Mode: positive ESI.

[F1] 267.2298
267.2307	100	precursor
249.2204	50	C17H29O+ loss of H2O
231.2098	15	C17H27+ loss of 2 H2O
221.2254	17	C16H29+ loss of CH2O2
183.1373	46	C11H19O2+ loss of C6H12
179.1424	19	C12H19O+ loss of C5H12O
165.1630	13	C12H21+
165.1268	19	C11H17O+
151.1476	26	C11H19+
141.0905	14	C8H13O2+
137.1319	47	C10H17+
137.0954	8	C9H13O+
123.1163	32	C9H15+
113.0591	19	C6H9O2+
111.1163	9	C8H15+
109.1006	30	C8H13+
97.1005	12	C7H13+
95.0849	33	C7H11+
Interpretation: Ion C17H31O2+, likely [M+H]+ of C17H30O2; structure open. Elutes at 19.8 min.
Chance of each structure for C17H30O2 [M+H]+: 4-dodecyl-2-methyl-2H-furan-5-one, CCCCCCCCCCCCC1=CC(C)OC1=O, p=0.22 | Capensifuranone, CCCC(C)CC(C)CC(C)C1OC(=O)C(C)=C1C, p=0.07 | 2-heptyl-4-hexyl-2H-furan-5-one, CCCCCCCC1C=C(CCCCCC)C(=O)O1, p=0.06 | none of these, p=0.65

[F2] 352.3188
352.3216	31	precursor
335.2931	100	C22H39O2+ loss of NH3
317.2827	21	C22H37O+ loss of H2O + NH3
307.2982	10	C21H39O+ loss of CH3NO
299.2724	6	C22H35+ loss of 2 H2O + NH3
195.1737	5	C13H23O+
161.1317	5	C12H17+
151.1476	6	C11H19+
149.1319	5	C11H17+
142.1584	9	C9H20N+
141.1269	6	C9H17O+
137.1320	10	C10H17+
135.1164	6	C10H15+
123.1164	20	C9H15+
121.1007	6	C9H13+
109.1007	25	C8H13+
97.1006	6	C7H13+
95.0849	29	C7H11+
Interpretation: Ion formula C22H42NO2+; adduct and structure open. Elutes at 20.0 min.

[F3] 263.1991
263.1995	100	precursor
245.2254	5
245.1893	4	C17H25O+ loss of H2O
189.1267	4	C13H17O+ loss of C4H10O
179.1060	6	C11H15O2+ loss of C6H12
175.1111	6	C12H15O+ loss of C5H12O
165.0904	6	C10H13O2+ loss of C7H14
163.1110	2	C11H15O+
161.0955	6	C11H13O+
151.0748	7	C9H11O2+
149.0956	5	C10H13O+
147.0800	2	C10H11O+
135.0799	10	C9H11O+
123.1163	6	C9H15+
123.0801	1	C8H11O+
109.1006	3	C8H13+
97.1005	3	C7H13+
95.0848	3	C7H11+
Interpretation: Ion formula C17H27O2+; adduct and structure open. Elutes at 20.1 min.

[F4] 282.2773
282.2784	100	precursor
264.2680	6	C18H34N+ loss of H2O
252.2673	3	C17H34N+ loss of CH2O
251.2480	2
227.0463	5
163.1478	4
151.1476	3	C11H19+
149.1319	6	C11H17+
137.1321	5	C10H17+
135.1164	8	C10H15+
123.1164	13	C9H15+
121.1007	10	C9H13+
111.1163	5	C8H15+
109.1007	22	C8H13+
107.0850	5	C8H11+
97.1006	11	C7H13+
95.0849	26	C7H11+
93.0693	5	C7H9+
Interpretation: Ion formula C18H36NO+; adduct and structure open. Elutes at 20.2 min.
Chance of each structure for C18H35NO [M+H]+: 18-aminooctadec-9-enal, NCCCCCCCCC=CCCCCCCCC=O, p=0.07 | 17-aminooctadec-17-en-2-one, C=C(N)CCCCCCCCCCCCCCC(C)=O, p=0.06 | 2-Amino-3,14-octadecadien-1-ol, CCCC=CCCCCCCCCCC=CC(N)CO, p=0.04 | none of these, p=0.83

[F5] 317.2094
317.2099	100	precursor
299.2358	2
289.2147	3	C19H29O2+ loss of CO
271.2042	1	C19H27O+ loss of CH2O2
261.1831	1	C17H25O2+ loss of C3H4O
243.1727	1	C17H23O+ loss of C3H6O2
233.1531	1	C15H21O2+ loss of C5H8O
233.1174	1
215.1430	1	C15H19O+
191.1059	21	C12H15O2+
187.1114	1	C13H15O+
177.0904	1	C11H13O2+
175.1112	2	C12H15O+
163.0747	2	C10H11O2+
149.0954	2	C10H13O+
149.0591	3	C9H9O2+
135.0798	9	C9H11O+
109.1007	1	C8H13+
Interpretation: Ion formula C20H29O3+; adduct and structure open. Elutes at 20.3 min.

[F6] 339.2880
339.2871	68	precursor
321.2776	100	C21H37O2+ loss of H2O
303.2672	9	C21H35O+ loss of 2 H2O
293.2829	62	C20H37O+ loss of CH2O2
283.1815	29
177.1624	6	C13H21+
165.1630	12	C12H21+
151.1475	11	C11H19+
149.1319	8	C11H17+
137.1319	14	C10H17+
137.0958	7	C9H13O+
135.1164	6	C10H15+
123.1163	18	C9H15+
121.1006	9	C9H13+
111.1162	11	C8H15+
109.1006	22	C8H13+
97.1005	12	C7H13+
95.0849	13	C7H11+
Interpretation: Ion formula C21H39O3+; adduct and structure open. May be an in-source fragment. Elutes at 20.3 min.

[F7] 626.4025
417.2061	3
341.2097	100	C22H29O3+
309.2047	14	C18H29O4+
285.1473	39	C18H21O3+
255.2306	10	C16H31O2+
253.1421	6	C14H21O4+
235.1315	3
209.1162	1
191.1059	5	C12H15O2+
189.1256	2
184.0732	2
173.0953	17	C12H13O+
161.0948	2
135.0799	49	C9H11O+
133.0640	6	C9H9O+
123.1170	1
119.0690	1
95.0848	1
Interpretation: Ion C37H56NO7+, likely [M+NH4]+ of C37H52O7; structure open. Class: Benzene and substituted derivatives. Elutes at 20.3 min.

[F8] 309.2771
309.2770	100	precursor
291.2672	5	C20H35O+ loss of H2O
273.2571	2	C20H33+ loss of 2 H2O
267.2672	10	C18H35O+ loss of C2H2O
251.2363	10	C17H31O+ loss of C3H6O
233.2249	2	C17H29+ loss of C3H8O2
165.1632	3	C12H21+
163.1476	2	C12H19+
151.1477	3	C11H19+
149.1319	2	C11H17+
137.1322	3	C10H17+
137.0954	1	C9H13O+
123.1165	6	C9H15+
121.1005	2	C9H13+
111.1162	3	C8H15+
109.1007	8	C8H13+
97.1006	4	C7H13+
95.0849	5	C7H11+
Interpretation: Ion formula C20H37O2+; adduct and structure open. Elutes at 20.6 min.

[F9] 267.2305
267.2304	62	precursor
249.2206	47	C17H29O+ loss of H2O
231.2100	23	C17H27+ loss of 2 H2O
221.2261	19	C16H29+ loss of CH2O2
183.1375	17	C11H19O2+ loss of C6H12
179.1423	30	C12H19O+ loss of C5H12O
165.1633	26	C12H21+
165.1268	25	C11H17O+
151.1476	59	C11H19+
137.1321	100	C10H17+
137.0958	22	C9H13O+
123.1164	82	C9H15+
121.1007	16	C9H13+
113.0592	16	C6H9O2+
111.1163	18	C8H15+
109.1007	83	C8H13+
97.1006	25	C7H13+
95.0849	91	C7H11+
Interpretation: Ion C17H31O2+, likely [M+H]+ of C17H30O2; structure open. Elutes at 20.9 min.
Chance of each structure for C17H30O2 [M+H]+: 4-dodecyl-2-methyl-2H-furan-5-one, CCCCCCCCCCCCC1=CC(C)OC1=O, p=0.22 | Capensifuranone, CCCC(C)CC(C)CC(C)C1OC(=O)C(C)=C1C, p=0.07 | 2-heptyl-4-hexyl-2H-furan-5-one, CCCCCCCC1C=C(CCCCCC)C(=O)O1, p=0.06 | none of these, p=0.65

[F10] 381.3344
363.3243	100	C24H43O2+ loss of H2O
345.3141	22	C24H41O+ loss of 2 H2O
205.1946	8	C15H25+
191.1788	17	C14H23+
163.1475	15	C12H19+
151.1476	29	C11H19+
149.1319	12	C11H17+
149.0593	11
139.1113	8	C9H15O+
137.1320	15	C10H17+
137.0957	8	C9H13O+
123.1164	29	C9H15+
121.1007	8	C9H13+
111.1163	10	C8H15+
111.0798	9	C7H11O+
109.1007	46	C8H13+
97.1005	11	C7H13+
95.0849	16	C7H11+
Interpretation: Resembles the [M+H]+ spectrum of FA 22:1 (m/z 339.3258); the precursor differs by +C2H2O. Formula C24H44O3, [M+H]+. The scaffold is a hypothesis. Elutes at 21.0 min.

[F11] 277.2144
277.2151	100	precursor
259.2045	3	C18H27O+ loss of H2O
221.1163	2
203.1424	9	C14H19O+ loss of C4H10O
193.1218	3	C12H17O2+ loss of C6H12
189.1269	4	C13H17O+ loss of C5H12O
177.1268	4	C12H17O+
175.1111	14	C12H15O+
165.0904	18	C10H13O2+
163.1112	3	C11H15O+
161.0956	5	C11H13O+
151.0748	22	C9H11O2+
149.0955	5	C10H13O+
147.0800	5	C10H11O+
137.1319	4	C10H17+
135.0799	16	C9H11O+
111.1163	5	C8H15+
95.0850	2	C7H11+
Interpretation: Ion C18H29O2+, likely [M+H]+ of C18H28O2; structure open. Elutes at 21.4 min.

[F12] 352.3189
352.3215	16	precursor
335.2932	100	C22H39O2+ loss of NH3
317.2828	18	C22H37O+ loss of H2O + NH3
307.2982	7	C21H39O+ loss of CH3NO
299.2723	6	C22H35+ loss of 2 H2O + NH3
251.1998	6	C16H27O2+
195.1736	7	C13H23O+
179.1425	6	C12H19O+
161.1318	9	C12H17+
151.1477	5	C11H19+
141.1269	12	C9H17O+
137.1320	14	C10H17+
135.1164	5	C10H15+
123.1164	22	C9H15+
121.1006	6	C9H13+
109.1007	26	C8H13+
97.1006	6	C7H13+
95.0849	29	C7H11+
Interpretation: Ion formula C22H42NO2+; adduct and structure open. Elutes at 21.6 min.

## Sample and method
Organism: Homo sapiens
Mass spectrometer: LTQ Orbitrap Velos
Study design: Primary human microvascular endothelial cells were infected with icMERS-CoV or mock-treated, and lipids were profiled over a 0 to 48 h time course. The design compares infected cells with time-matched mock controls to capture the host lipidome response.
Treatment: icMERS-CoV infection
Method: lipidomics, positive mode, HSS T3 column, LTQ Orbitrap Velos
Extract: MPLEx chloroform phase (lipids)
Material: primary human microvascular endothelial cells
Time: 36 h
Title: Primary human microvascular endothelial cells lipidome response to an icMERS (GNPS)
